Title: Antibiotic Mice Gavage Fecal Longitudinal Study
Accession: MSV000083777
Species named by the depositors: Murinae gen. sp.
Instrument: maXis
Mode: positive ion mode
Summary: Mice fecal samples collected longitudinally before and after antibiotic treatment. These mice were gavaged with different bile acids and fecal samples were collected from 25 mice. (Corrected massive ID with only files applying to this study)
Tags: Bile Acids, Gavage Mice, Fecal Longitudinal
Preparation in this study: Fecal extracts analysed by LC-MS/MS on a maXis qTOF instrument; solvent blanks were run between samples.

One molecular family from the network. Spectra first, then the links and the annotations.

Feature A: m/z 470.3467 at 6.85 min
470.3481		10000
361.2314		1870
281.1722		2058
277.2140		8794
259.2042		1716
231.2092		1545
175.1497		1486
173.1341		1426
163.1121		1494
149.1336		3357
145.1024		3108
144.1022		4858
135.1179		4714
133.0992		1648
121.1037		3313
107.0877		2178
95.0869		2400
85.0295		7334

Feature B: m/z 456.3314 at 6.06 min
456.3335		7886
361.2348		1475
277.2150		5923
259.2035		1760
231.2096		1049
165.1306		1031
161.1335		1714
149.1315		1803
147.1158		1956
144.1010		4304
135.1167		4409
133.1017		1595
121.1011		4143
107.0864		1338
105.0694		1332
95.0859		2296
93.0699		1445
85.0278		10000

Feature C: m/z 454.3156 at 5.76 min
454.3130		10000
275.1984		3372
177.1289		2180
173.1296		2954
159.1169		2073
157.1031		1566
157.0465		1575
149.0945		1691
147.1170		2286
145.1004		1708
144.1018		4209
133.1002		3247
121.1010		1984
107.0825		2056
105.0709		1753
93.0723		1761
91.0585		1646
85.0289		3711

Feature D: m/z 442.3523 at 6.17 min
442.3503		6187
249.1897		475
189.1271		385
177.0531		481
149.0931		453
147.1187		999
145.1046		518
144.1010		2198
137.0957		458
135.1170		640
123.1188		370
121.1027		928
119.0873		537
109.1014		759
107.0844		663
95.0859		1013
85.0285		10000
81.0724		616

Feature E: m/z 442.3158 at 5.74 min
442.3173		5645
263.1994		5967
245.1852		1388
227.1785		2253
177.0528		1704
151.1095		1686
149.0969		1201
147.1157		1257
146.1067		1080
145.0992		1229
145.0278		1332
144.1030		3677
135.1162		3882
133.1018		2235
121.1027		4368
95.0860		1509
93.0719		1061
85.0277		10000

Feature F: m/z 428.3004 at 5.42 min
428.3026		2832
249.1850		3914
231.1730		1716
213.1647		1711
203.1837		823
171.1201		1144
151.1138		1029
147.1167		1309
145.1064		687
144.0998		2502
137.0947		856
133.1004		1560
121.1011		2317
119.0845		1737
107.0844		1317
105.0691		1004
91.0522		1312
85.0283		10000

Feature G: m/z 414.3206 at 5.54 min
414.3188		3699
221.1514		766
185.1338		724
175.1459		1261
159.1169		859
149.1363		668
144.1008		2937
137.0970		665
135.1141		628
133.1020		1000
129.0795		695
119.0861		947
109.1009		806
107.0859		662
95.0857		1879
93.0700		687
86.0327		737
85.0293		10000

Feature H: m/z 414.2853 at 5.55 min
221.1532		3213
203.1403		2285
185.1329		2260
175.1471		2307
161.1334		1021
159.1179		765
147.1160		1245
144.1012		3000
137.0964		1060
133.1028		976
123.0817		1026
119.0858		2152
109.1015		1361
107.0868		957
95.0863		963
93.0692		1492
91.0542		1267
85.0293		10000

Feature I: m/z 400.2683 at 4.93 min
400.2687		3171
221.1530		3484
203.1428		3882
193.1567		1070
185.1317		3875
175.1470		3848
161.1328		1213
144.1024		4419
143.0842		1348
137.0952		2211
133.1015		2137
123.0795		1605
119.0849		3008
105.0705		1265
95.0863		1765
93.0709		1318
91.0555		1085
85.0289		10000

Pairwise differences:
A - B: 14.0154 (+CH2)
B - F: 28.0310 (+C2H4)
B - D: 13.9791 (+O -H2)
B - C: 2.0158 (+H2)
B - E: 14.0156 (+CH2)
F - I: 28.0320 (+C2H4)
D - G: 28.0316 (+C2H4)
H - I: 14.0170 (+CH2)

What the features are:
B: acylcarnitine; CAR 18:2;O2; C25H45NO6; [M+H]+. Only the carbons, unsaturation and extra oxygens of the chain are known.
A: Fragments are those of a acylcarnitine. Mass fits CAR 19:2;O2, C26H47NO6, as [M+H]+. The places of the oxygens and of any double bond are not determined.
F: Ion formula C23H42NO6+; adduct and structure open. Class: Fatty Acyls.
D: Level 3: CAR 18:1;O | C25H47NO5 | [M+H]+.
C: CAR 18:3;O2, C25H43NO6, [M+H]+; acylcarnitine by its class-specific fragments.
E: Lipid: CAR 17:2;O2 (C24H43NO6, [M+H]+).
I: acylcarnitine; CAR 14:2;O2; C21H37NO6; [M+H]+.
G: Main product ions: 144.1008 C7H14NO2+, 95.0857 C7H11+, 85.0293 C4H5O2+. Lipid: CAR 16:1;O (C23H43NO5, [M+H]+).
H: Fragment formulas: 221.1532 C14H21O2+, 175.1471 C13H19+, 144.1012 C7H14NO2+. Level 3: CAR 15:2;O2 | C22H39NO6 | [M+H]+.
